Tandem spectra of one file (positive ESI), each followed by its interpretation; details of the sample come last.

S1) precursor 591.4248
> (411.3625,100.0) = C29H47O+ loss of C6H12O6
> (412.3671,35.2)
> (591.4232,11.6) = precursor
> (589.4246,10.3)
> (429.3744,7.7) = C29H49O2+ loss of C6H10O5
> (413.3683,6.8)
> (430.3793,6.2)
> (411.4199,5.4) = C27H55O2+ loss of C8H4O5
> (337.1019,4.6)
> (393.3481,3.6)
> (85.0312,3.3)
> (429.4223,3.2)
Call: Ion C35H59O7+, likely [M+H]+ of C35H58O7; structure open. Retention 7.4 min.
Ranked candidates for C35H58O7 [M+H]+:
  0.47 CCC(CCC(C)C1CCC2C3C(=O)C=C4CC(OC5OC(CO)C(O)C(O)C5O)CCC4(C)C3CCC12C)C(C)C
  0.53 something else

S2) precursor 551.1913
> (149.0607,100.0) = C9H9O2+
> (193.0857,39.9) = C11H13O3+
> (341.1028,15.6) = C19H17O6+
> (105.0343,11.6) = C7H5O+
> (150.0634,8.8)
> (342.1085,6.4)
> (151.0633,4.2)
> (193.1248,3.9)
> (365.1402,3.4)
> (540.9854,3.2)
Call: Ion C30H31O10+, likely [M+H]+ of C30H30O10; structure open. Likely class: Benzene and substituted derivatives. Retention 6.1 min.
Ranked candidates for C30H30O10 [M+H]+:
  0.22 O=C(OCCOCCOC(=O)c1ccccc1C(=O)OCCOCCOC(=O)c1ccccc1)c1ccccc1 (in silico)
  0.78 something else

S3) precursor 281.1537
> (281.1535,100.0) = precursor
> (211.0763,74.6) = C14H11O2+ loss of C5H10
> (225.0908,39.1) = C15H13O2+ loss of C4H8
> (239.1070,24.1) = C16H15O2+ loss of C3H6
> (107.0502,19.9) = C7H7O+ loss of C12H14O
> (212.0793,17.8)
> (199.0794,14.6)
> (197.0601,12.2) = C13H9O2+ loss of C6H12
> (226.0909,12.2)
> (213.0908,10.3) = C14H13O2+ loss of C5H8
> (178.0789,9.3)
> (263.1437,8.4) = C19H19O+ loss of H2O
> (221.1021,8.2)
> (133.0647,7.6) = C9H9O+ loss of C10H12O
> (181.0630,7.3)
> (189.1326,7.1)
> (194.0717,6.4)
> (235.1482,6.1) = C18H19+ loss of CH2O2
Call: Composition C19H21O2+; not identified further. Retention 4.6 min.
Ranked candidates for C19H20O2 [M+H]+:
  0.28 4-O-Methylhonokiol, C=CCc1ccc(O)c(-c2ccc(OC)c(CC=C)c2)c1
  0.05 [1,1'-Biphenyl]-4-ol, 2'-methoxy-3,5'-di-2-propenyl-, C=CCc1ccc(OC)c(-c2ccc(O)c(CC=C)c2)c1
  0.03 2-(2-methoxy-5-prop-2-enylphenyl)-4-prop-2-enylphenol, C=CCc1ccc(O)c(-c2cc(CC=C)ccc2OC)c1
  0.64 something else

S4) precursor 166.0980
> (124.0879,100.0) = C6H10N3+ loss of C2H2O
> (166.0990,92.8) = precursor
> (125.9435,31.8)
> (125.0879,30.8)
> (148.0872,26.1) = C8H10N3+ loss of H2O
> (148.1096,23.6)
> (125.0726,21.5) = C6H9N2O+ loss of C2H3N
Call: Ion C8H12N3O+, likely [M+H]+ of C8H11N3O; structure open. Likely class: Organonitrogen compounds. Retention 8.0 min.
Ranked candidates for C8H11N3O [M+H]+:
  0.05 N-(4,6-dimethylpyrimidin-2-yl)acetamide, CC(=O)Nc1nc(C)cc(C)n1
  0.05 N-(2,5-dimethylpyrimidin-4-yl)acetamide, CC(=O)Nc1nc(C)ncc1C (in silico)
  0.90 something else

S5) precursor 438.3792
> (421.3540,100.0) = C23H49O6+ loss of NH3
> (422.3568,33.9)
> (133.0864,26.8)
> (239.1485,26.7) = C10H23O6+ loss of C13H29N
> (438.3803,19.9) = precursor
> (89.0591,9.1)
> (195.1250,6.7)
> (177.1134,6.1)
> (134.0917,4.8)
> (271.2577,4.1)
> (127.1468,3.9)
> (151.0956,3.8)
> (221.1417,3.6)
> (85.0997,3.5)
> (107.0698,3.3)
> (340.2055,3.3)
> (315.2848,3.2)
Call: Ion C23H52NO6+, likely [M+NH4]+ of C23H48O6; structure open. Likely class: Organooxygen compounds. Retention 6.7 min.
Ranked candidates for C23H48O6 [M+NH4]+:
  0.37 2-[2-[2-[2-(2-tridecoxyethoxy)ethoxy]ethoxy]ethoxy]ethanol, CCCCCCCCCCCCCOCCOCCOCCOCCOCCO
  0.03 CCCCCCCCCCC(C)COCCOCCOCCOCCOCCO (in silico)
  0.60 something else

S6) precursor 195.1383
> (195.1395,100.0) = precursor
> (93.0698,60.6) = C7H9+ loss of C5H10O2
> (81.0699,43.4) = C6H9+ loss of C6H10O2
> (91.0542,37.9) = C7H7+ loss of C5H12O2
> (133.1017,35.6) = C10H13+ loss of C2H6O2
> (135.1142,35.4)
> (123.1164,35.2) = C9H15+ loss of C3H4O2
> (159.1202,31.9)
> (185.0990,31.2)
> (149.1340,24.9) = C11H17+ loss of CH2O2
> (176.0927,24.0)
> (109.1037,23.4)
> (177.1252,23.2)
> (107.0855,22.5) = C8H11+ loss of C4H8O2
> (136.0704,22.0)
> (95.0861,20.9) = C7H11+ loss of C5H8O2
> (150.1369,19.6)
> (105.0699,17.8) = C8H9+ loss of C4H10O2
Call: Composition C12H19O2+; not identified further. Retention 4.3 min.

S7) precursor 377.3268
> (377.3263,100.0) = precursor
> (195.1233,98.5) = C8H19O5+ loss of C13H26
> (89.0591,39.2)
> (133.0860,26.3)
> (85.1017,20.9) = C6H13+
> (177.1128,20.4)
> (113.1323,20.2) = C8H17+
> (151.0988,13.3)
> (99.1166,10.4) = C7H15+
> (107.0698,8.7) = C4H11O3+
> (127.1482,8.0) = C9H19+
> (196.1246,7.5)
> (117.0971,6.4)
> (149.0572,6.2)
> (95.0877,5.6)
> (347.8114,5.5)
> (265.0803,5.1)
> (315.2851,4.9)
Call: Ion C21H45O5+, likely [M+H]+ of C21H44O5; structure open. Likely class: Organooxygen compounds. Retention 6.8 min.
Ranked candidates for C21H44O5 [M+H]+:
  0.43 2-[2-[2-(2-tridecoxyethoxy)ethoxy]ethoxy]ethanol, CCCCCCCCCCCCCOCCOCCOCCOCCO
  0.05 2-[2-[2-[2-(11-methyldodecoxy)ethoxy]ethoxy]ethoxy]ethanol, CC(C)CCCCCCCCCCOCCOCCOCCOCCO
  0.52 something else

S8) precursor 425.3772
> (425.3795,100.0) = precursor
> (217.1943,46.9) = C16H25+
> (407.3646,31.7) = C30H47+ loss of H2O
> (95.0882,30.9)
> (191.1816,30.8)
> (271.2439,30.6) = C20H31+ loss of C10H18O
> (205.1937,29.6) = C15H25+
> (423.3578,25.0)
> (315.2697,23.9) = C22H35O+ loss of C8H14
> (329.2816,23.2) = C23H37O+ loss of C7H12
> (107.0821,22.9)
> (121.1000,22.5) = C9H13+
> (189.1640,22.5) = C14H21+
> (219.1750,20.1) = C15H23O+
> (203.1804,19.7) = C15H23+
> (423.4297,19.6)
> (125.0593,19.4)
> (123.1165,18.1) = C9H15+
Call: Composition C30H49O+; not identified further. Likely class: Prenol lipids. Retention 8.5 min.

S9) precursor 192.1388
> (192.1393,100.0) = precursor
> (119.0493,48.6) = C8H7O+ loss of C4H11N
> (132.0468,7.5)
> (185.0982,6.6)
> (167.9787,6.3)
> (137.9977,4.9)
> (91.0519,4.8)
> (150.0614,4.6)
> (139.9712,4.1)
> (100.0729,4.1)
> (135.1144,3.9)
> (133.0952,3.8)
> (190.0627,3.7)
> (109.0622,3.5)
> (131.1055,3.4)
> (139.1093,3.4)
> (147.0758,3.4)
> (189.1319,3.4)
Call: Composition C12H18NO+; not identified further. Retention 4.3 min.

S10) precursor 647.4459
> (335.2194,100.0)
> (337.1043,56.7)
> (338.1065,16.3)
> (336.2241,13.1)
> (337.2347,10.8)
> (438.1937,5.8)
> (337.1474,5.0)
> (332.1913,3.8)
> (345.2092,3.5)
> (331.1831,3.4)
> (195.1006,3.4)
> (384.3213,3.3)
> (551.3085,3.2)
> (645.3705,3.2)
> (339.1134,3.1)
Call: Composition C36H64NaO8+; not identified further. Retention 5.4 min.

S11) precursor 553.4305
> (553.4319,100.0) = precursor
> (177.1131,46.9) = C8H17O4+
> (133.0871,45.4) = C6H13O3+
> (371.2310,32.1) = C16H35O9+ loss of C13H26
> (89.0586,29.1) = C4H9O2+
> (221.1381,27.5) = C10H21O5+
> (551.3553,18.0)
> (271.2634,13.6) = C17H35O2+
> (315.2856,12.7)
> (113.1319,12.1) = C8H17+
> (372.2261,11.4)
> (227.2406,10.7)
> (127.1487,9.5) = C9H19+
> (239.1543,9.5)
> (316.2837,8.7)
> (309.1896,8.5) = C14H29O7+
> (465.3757,8.5) = C25H53O7+ loss of C4H8O2
> (99.1152,8.4)
Call: Ion C29H61O9+, likely [M+H]+ of C29H60O9; structure open. Likely class: Organooxygen compounds. Retention 6.7 min.
Ranked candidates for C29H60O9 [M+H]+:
  0.36 CCCCCCCCCCCCCOCCOCCOCCOCCOCCOCCOCCOCCO
  0.05 CC(C)CCCCCCCCCCOCCOCCOCCOCCOCCOCCOCCOCCO
  0.59 something else

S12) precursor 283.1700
> (107.0496,100.0) = C7H7O+ loss of C12H16O
> (283.1709,52.5) = precursor
> (189.1290,24.5) = C13H17O+ loss of C6H6O
> (108.0525,8.4)
> (147.0824,5.6)
> (133.0658,3.7)
> (190.1319,3.7)
Call: Composition C19H23O2+; not identified further. Retention 4.5 min.

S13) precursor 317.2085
> (317.2092,100.0) = precursor
> (149.0590,36.8) = C9H9O2+ loss of C9H21NaO
> (221.2238,6.8)
> (263.2374,5.3)
> (97.1014,5.0) = C7H13+
> (83.0898,4.8)
> (247.1003,4.7)
> (123.1147,4.6)
> (251.2366,4.3)
> (151.0664,4.2)
> (315.1842,4.2)
> (211.0688,4.2)
> (161.1354,4.1)
> (150.0881,3.9)
> (167.1414,3.9) = C9H20NaO+ loss of C9H10O2
> (105.0346,3.8) = C7H5O+
> (163.1430,3.7)
> (197.1541,3.7) = C12H21O2+ loss of C6H9NaO
Call: Composition C18H30NaO3+; not identified further. Another ion of the same compound would help confirm this. Retention 6.3 min.

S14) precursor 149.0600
> (149.0596,100.0) = precursor
> (134.0374,22.5)
> (105.0331,15.7) = C7H5O+ loss of C2H4O
> (130.0236,14.8)
> (108.0286,13.0)
> (97.0194,7.1)
Call: Composition C9H9O2+; not identified further. Possibly formed in the source. Retention 6.1 min.

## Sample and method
Organism or sample type: Homo sapiens
Acquired on: maXis (Bruker Daltonics maXis series)
Preparation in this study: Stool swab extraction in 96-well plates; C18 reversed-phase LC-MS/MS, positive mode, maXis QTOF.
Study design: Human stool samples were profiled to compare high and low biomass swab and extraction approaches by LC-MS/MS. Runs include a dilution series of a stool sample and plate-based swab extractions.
Material: human stool
Dataset: High/Low Biomass Swab/Extraction Study - C18-LC-MS/MS - Positive polarity
MassIVE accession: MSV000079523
